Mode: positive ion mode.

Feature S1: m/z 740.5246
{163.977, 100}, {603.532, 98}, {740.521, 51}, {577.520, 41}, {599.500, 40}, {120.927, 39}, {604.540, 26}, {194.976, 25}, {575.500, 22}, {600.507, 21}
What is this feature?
Lipid PE 34:1 (C39H76NO8P, [M+Na]+); chains and positions are not fixed. Another ion of the same compound would help confirm this. Retention time: 314 s.
Annotated peaks: 740.521: precursor; 603.532: C37H72NaO4+; 599.500: C37H68NaO4+

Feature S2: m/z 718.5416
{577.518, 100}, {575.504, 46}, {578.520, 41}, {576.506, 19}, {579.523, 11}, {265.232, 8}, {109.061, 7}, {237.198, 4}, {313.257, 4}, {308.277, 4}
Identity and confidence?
[M+H]+ of PE 34:1, C39H76NO8P (rule-based lipid annotation). Retention time: 317 s.
Annotated peaks: 577.518: C37H69O4+; 575.504: C37H67O4+

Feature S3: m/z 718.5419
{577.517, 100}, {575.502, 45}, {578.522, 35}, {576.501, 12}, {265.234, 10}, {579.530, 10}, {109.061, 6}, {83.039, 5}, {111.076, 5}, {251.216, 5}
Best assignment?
Level 3: PE 34:1 | C39H76NO8P | [M+H]+. Retention time: 287 s.
Annotated peaks: 577.517: C37H69O4+; 576.501: C36H66NO4+; 575.502: C37H67O4+

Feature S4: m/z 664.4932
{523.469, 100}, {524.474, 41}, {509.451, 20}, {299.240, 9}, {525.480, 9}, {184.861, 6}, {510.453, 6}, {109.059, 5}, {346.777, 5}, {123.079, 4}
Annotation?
[M+H]+ of PE 30:0, C35H70NO8P (rule-based lipid annotation). Retention time: 386 s.
Annotated peaks: 523.469: C33H63O4+

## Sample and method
Mass spectrometer: impact HD
Study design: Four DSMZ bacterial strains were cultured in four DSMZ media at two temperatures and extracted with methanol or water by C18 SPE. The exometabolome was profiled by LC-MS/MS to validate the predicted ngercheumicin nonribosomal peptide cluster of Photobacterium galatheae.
Run type: blank
Project: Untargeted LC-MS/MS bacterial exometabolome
